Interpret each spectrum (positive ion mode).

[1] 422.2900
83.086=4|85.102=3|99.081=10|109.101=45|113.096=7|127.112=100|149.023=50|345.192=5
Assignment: Tentative composition C24H40NO5+. Confidence 0.86. Retention 424 s.
Assigned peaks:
- 149.023: C8H5O3+
- 127.112: C8H15O+
- 113.096: C7H13O+
- 109.101: C8H13+
- 99.081: C6H11O+
- 83.086: C6H11+

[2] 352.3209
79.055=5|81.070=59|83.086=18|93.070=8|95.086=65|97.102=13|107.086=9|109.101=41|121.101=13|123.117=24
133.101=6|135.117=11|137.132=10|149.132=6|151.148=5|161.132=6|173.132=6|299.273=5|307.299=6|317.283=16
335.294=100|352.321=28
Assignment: Composition C22H42NO2+; not identified further. Confidence 1.00. Retention 425 s.
Assigned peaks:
- 352.321: precursor
- 335.294: C22H39O2+ loss of NH3
- 317.283: C22H37O+ loss of H2O + NH3
- 307.299: C21H39O+ loss of CH3NO
- 299.273: C22H35+ loss of 2 H2O + NH3
- 173.132: C13H17+ loss of C9H25NO2
- 161.132: C12H17+ loss of C10H25NO2
- 151.148: C11H19+
- 149.132: C11H17+
- 137.132: C10H17+
- 135.117: C10H15+
- 133.101: C10H13+
- 123.117: C9H15+
- 121.101: C9H13+
- 109.101: C8H13+
- 107.086: C8H11+
- 97.102: C7H13+
- 95.086: C7H11+
- 93.070: C7H9+
- 83.086: C6H11+
- 81.070: C6H9+
- 79.055: C6H7+

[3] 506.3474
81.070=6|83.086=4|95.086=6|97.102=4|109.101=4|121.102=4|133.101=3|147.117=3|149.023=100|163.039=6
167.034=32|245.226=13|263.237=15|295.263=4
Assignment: Tentative composition C29H48NO6+. Confidence 0.86. Retention 426 s.
Assigned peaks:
- 263.237: C18H31O+
- 245.226: C18H29+
- 167.034: C8H7O4+
- 163.039: C9H7O3+
- 149.023: C8H5O3+
- 109.101: C8H13+
- 97.102: C7H13+
- 95.086: C7H11+
- 81.070: C6H9+

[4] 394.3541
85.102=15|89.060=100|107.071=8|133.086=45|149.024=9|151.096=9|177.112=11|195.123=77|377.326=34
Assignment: Likely formula C21H44O5 ([M+NH4]+, ion C21H48NO5+). Confidence 0.94. Retention 427 s.
Chance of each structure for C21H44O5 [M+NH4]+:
- 0.13 2-[2-[2-(2-tridecoxyethoxy)ethoxy]ethoxy]ethanol, CCCCCCCCCCCCCOCCOCCOCCOCCO
- 0.06 2-[2-[2-(2-tridecan-7-yloxyethoxy)ethoxy]ethoxy]ethanol, CCCCCCC(CCCCCC)OCCOCCOCCOCCO
- 0.04 CCCCCCCCCCCC(C)OCCOCCOCCOCCO (in silico)
- 0.77 none of these
Assigned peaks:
- 377.326: C21H45O5+ loss of NH3
- 195.123: C8H19O5+ loss of C13H29N
- 151.096: C6H15O4+
- 107.071: C4H11O3+
- 85.102: C6H13+

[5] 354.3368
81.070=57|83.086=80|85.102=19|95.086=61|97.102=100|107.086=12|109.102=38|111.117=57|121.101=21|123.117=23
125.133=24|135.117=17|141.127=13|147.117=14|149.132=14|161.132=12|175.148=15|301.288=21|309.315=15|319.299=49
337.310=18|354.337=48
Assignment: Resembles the [M+H]+ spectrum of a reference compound (NCCCCCCCCCCCCCCCC(=O)C1CCCCC1, m/z 338.3417); the precursor differs by +O. So [M+H]+ of C22H43NO2. The scaffold is a hypothesis. Retention 431 s.
Assigned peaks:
- 354.337: precursor
- 337.310: C22H41O2+ loss of NH3
- 319.299: C22H39O+ loss of H2O + NH3
- 149.132: C11H17+
- 141.127: C9H17O+
- 135.117: C10H15+
- 125.133: C9H17+
- 123.117: C9H15+
- 121.101: C9H13+
- 111.117: C8H15+
- 109.102: C8H13+
- 107.086: C8H11+
- 97.102: C7H13+
- 95.086: C7H11+
- 85.102: C6H13+
- 83.086: C6H11+
- 81.070: C6H9+

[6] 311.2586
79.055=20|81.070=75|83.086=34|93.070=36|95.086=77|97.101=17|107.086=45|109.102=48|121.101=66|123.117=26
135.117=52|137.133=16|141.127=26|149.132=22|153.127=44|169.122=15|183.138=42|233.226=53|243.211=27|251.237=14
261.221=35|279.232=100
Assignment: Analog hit: 8-hydroxy-8-(3-octyloxiran-2-yl)octanoic acid | CCCCCCCCC1OC1C(O)CCCCCCC(=O)O | [M+H-H2O]+ | delta +14.0157 | +CH2. That gives C19H35O3+. Treat the relationship as a lead only. Retention 431 s.
Assigned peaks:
- 279.232: C18H31O2+ loss of CH4O
- 261.221: C18H29O+ loss of CH6O2
- 251.237: C17H31O+ loss of C2H4O2
- 243.211: C18H27+ loss of CH8O3
- 233.226: C17H29+ loss of C2H6O3
- 183.138: C11H19O2+ loss of C8H16O
- 149.132: C11H17+ loss of C8H18O3
- 141.127: C9H17O+ loss of C10H18O2
- 137.133: C10H17+ loss of C9H18O3
- 135.117: C10H15+ loss of C9H20O3
- 123.117: C9H15+ loss of C10H20O3
- 121.101: C9H13+ loss of C10H22O3
- 109.102: C8H13+
- 107.086: C8H11+
- 97.101: C7H13+
- 95.086: C7H11+
- 93.070: C7H9+
- 83.086: C6H11+
- 81.070: C6H9+
- 79.055: C6H7+

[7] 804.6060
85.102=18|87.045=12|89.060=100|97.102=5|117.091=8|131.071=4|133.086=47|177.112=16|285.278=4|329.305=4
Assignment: Likely formula C40H82O14 ([M+NH4]+, ion C40H86NO14+). Confidence 0.93. Retention 432 s.
Chance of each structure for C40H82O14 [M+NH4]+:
- 0.49 CCCCCCCCCCCCCCOCCOCCOCCOCCOCCOCCOCCOCCOCCOCCOCCOCCOCCO
- 0.51 none of these
Assigned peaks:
- 177.112: C8H17O4+
- 133.086: C6H13O3+
- 117.091: C6H13O2+
- 97.102: C7H13+
- 89.060: C4H9O2+
- 87.045: C4H7O2+
- 85.102: C6H13+

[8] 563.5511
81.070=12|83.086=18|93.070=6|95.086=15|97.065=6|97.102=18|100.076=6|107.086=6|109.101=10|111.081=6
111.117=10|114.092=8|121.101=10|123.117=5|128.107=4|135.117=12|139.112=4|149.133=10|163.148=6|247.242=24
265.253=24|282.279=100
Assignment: Composition C36H71N2O2+; not identified further. Confidence 1.00. Retention 433 s.
Assigned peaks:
- 282.279: C18H36NO+
- 265.253: C18H33O+
- 247.242: C18H31+
- 163.148: C12H19+
- 149.133: C11H17+
- 139.112: C9H15O+
- 135.117: C10H15+
- 128.107: C7H14NO+
- 123.117: C9H15+
- 121.101: C9H13+
- 114.092: C6H12NO+
- 111.117: C8H15+
- 111.081: C7H11O+
- 109.101: C8H13+
- 107.086: C8H11+
- 100.076: C5H10NO+
- 97.102: C7H13+
- 97.065: C6H9O+
- 95.086: C7H11+
- 93.070: C7H9+
- 83.086: C6H11+
- 81.070: C6H9+

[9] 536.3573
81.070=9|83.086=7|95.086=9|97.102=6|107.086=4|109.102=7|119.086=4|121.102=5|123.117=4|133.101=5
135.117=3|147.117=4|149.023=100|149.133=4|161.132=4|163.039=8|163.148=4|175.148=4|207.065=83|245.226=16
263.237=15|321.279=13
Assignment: Likely formula C30H46O7 ([M+NH4]+, ion C30H50NO7+). Confidence 0.92. Retention 433 s.
Assigned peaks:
- 321.279: C21H37O2+
- 263.237: C18H31O+
- 245.226: C18H29+
- 207.065: C11H11O4+
- 163.148: C12H19+
- 163.039: C9H7O3+
- 149.023: C8H5O3+
- 133.101: C10H13+
- 123.117: C9H15+
- 121.102: C9H13+
- 109.102: C8H13+
- 97.102: C7H13+
- 95.086: C7H11+
- 83.086: C6H11+
- 81.070: C6H9+

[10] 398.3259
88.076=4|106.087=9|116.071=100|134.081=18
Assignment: Composition C23H44NO4+; not identified further. Confidence 0.99. Retention 436 s.
Assigned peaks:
- 134.081: C5H12NO3+
- 116.071: C5H10NO2+
- 106.087: C4H12NO2+
- 88.076: C4H10NO+

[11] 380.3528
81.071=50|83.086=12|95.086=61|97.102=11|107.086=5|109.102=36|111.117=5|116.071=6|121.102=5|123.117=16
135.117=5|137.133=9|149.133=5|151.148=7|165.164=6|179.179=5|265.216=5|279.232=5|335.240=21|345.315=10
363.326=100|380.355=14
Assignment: Composition C24H46NO2+; not identified further. Confidence 0.97. Retention 438 s.
Assigned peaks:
- 380.355: precursor
- 363.326: C24H43O2+ loss of NH3
- 345.315: C24H41O+ loss of H2O + NH3
- 279.232: C18H31O2+ loss of C6H15N
- 265.216: C17H29O2+ loss of C7H17N
- 179.179: C13H23+
- 165.164: C12H21+
- 151.148: C11H19+
- 149.133: C11H17+
- 137.133: C10H17+
- 135.117: C10H15+
- 123.117: C9H15+
- 121.102: C9H13+
- 111.117: C8H15+
- 109.102: C8H13+
- 107.086: C8H11+
- 97.102: C7H13+
- 95.086: C7H11+
- 83.086: C6H11+
- 81.071: C6H9+

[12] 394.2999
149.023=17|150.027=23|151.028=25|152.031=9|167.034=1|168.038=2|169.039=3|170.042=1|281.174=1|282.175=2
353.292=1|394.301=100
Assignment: Not annotated. Retention 468 s.

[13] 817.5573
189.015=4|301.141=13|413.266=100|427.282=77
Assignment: Unknown. Retention 472 s.

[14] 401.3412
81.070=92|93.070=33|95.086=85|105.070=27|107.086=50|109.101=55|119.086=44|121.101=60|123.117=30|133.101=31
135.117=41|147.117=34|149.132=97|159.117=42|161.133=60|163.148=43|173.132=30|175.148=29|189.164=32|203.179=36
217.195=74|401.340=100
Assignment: Composition C27H45O2+; not identified further. Class: Steroids and steroid derivatives. Confidence 1.00. Retention 475 s.
Assigned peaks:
- 401.340: precursor
- 217.195: C16H25+ loss of C11H20O2
- 203.179: C15H23+ loss of C12H22O2
- 189.164: C14H21+
- 175.148: C13H19+
- 173.132: C13H17+
- 163.148: C12H19+
- 161.133: C12H17+
- 159.117: C12H15+
- 149.132: C11H17+
- 147.117: C11H15+
- 135.117: C10H15+
- 133.101: C10H13+
- 123.117: C9H15+
- 121.101: C9H13+
- 119.086: C9H11+
- 109.101: C8H13+
- 107.086: C8H11+
- 105.070: C8H9+
- 95.086: C7H11+
- 93.070: C7H9+
- 81.070: C6H9+

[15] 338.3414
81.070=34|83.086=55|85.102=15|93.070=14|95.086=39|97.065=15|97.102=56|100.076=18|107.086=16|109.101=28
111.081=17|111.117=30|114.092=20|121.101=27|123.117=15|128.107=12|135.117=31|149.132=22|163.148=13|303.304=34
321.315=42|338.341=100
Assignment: Composition C22H44NO+; not identified further. Possibly formed in the source. Confidence 1.00. Retention 478 s.
Assigned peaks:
- 338.341: precursor
- 321.315: C22H41O+ loss of NH3
- 303.304: C22H39+ loss of H2O + NH3
- 163.148: C12H19+ loss of C10H25NO
- 149.132: C11H17+ loss of C11H27NO
- 135.117: C10H15+
- 128.107: C7H14NO+
- 123.117: C9H15+
- 121.101: C9H13+
- 114.092: C6H12NO+
- 111.117: C8H15+
- 111.081: C7H11O+
- 109.101: C8H13+
- 107.086: C8H11+
- 100.076: C5H10NO+
- 97.102: C7H13+
- 97.065: C6H9O+
- 95.086: C7H11+
- 93.070: C7H9+
- 85.102: C6H13+
- 83.086: C6H11+
- 81.070: C6H9+

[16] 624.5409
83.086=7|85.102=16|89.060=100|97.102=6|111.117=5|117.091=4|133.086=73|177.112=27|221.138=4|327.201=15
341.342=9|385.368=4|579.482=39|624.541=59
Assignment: Likely formula C34H70O8 ([M+NH4]+, ion C34H74NO8+). Confidence 0.96. Retention 499 s.
Chance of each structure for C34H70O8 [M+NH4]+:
- 0.16 CCCCCCCCCCCCCCCCCCCCOCCOCCOCCOCCOCCOCCOCCO (in silico)
- 0.06 CC(C)CCCC(C)CCCC(C)CCCC(C)CCOCCOCCOCCOCCOCCOCCOCCO
- 0.78 none of these
Assigned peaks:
- 624.541: precursor
- 579.482: C32H67O8+ loss of C2H7N
- 341.342: C22H45O2+
- 327.201: C14H31O8+
- 117.091: C6H13O2+
- 111.117: C8H15+
- 97.102: C7H13+
- 85.102: C6H13+
- 83.086: C6H11+

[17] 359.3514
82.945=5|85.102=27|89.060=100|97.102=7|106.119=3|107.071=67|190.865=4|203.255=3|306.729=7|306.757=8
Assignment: Likely formula C22H46O3 ([M+H]+, ion C22H47O3+). Confidence 0.96. Retention 509 s.
Chance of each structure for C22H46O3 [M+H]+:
- 0.42 2-(2-octadecoxyethoxy)ethanol, CCCCCCCCCCCCCCCCCCOCCOCCO
- 0.06 2-[2-(16-methylheptadecoxy)ethoxy]ethanol, CC(C)CCCCCCCCCCCCCCCOCCOCCO
- 0.52 none of these
Assigned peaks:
- 107.071: C4H11O3+
- 97.102: C7H13+
- 85.102: C6H13+

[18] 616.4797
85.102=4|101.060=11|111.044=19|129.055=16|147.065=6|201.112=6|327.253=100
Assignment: Likely formula C34H62O8 ([M+NH4]+, ion C34H66NO8+). Confidence 0.98. Retention 517 s.
Assigned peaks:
- 327.253: C19H35O4+
- 201.112: C10H17O4+
- 147.065: C6H11O4+
- 129.055: C6H9O3+
- 111.044: C6H7O2+
- 101.060: C5H9O2+

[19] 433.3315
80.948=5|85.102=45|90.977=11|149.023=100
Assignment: Likely formula C27H44O4 ([M+H]+, ion C27H45O4+). Confidence 0.97. Retention 536 s.
Assigned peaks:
- 149.023: C8H5O3+
- 85.102: C6H13+

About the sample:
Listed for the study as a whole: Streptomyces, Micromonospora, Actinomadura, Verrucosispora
MS platform: Q Exactive
Method: Q Exactive, C18, positive mode
Extract: ethyl acetate
Medium: medium A1
Material: bacterial culture crude extract
Time: 7 days
Strain: PTE-039
Study: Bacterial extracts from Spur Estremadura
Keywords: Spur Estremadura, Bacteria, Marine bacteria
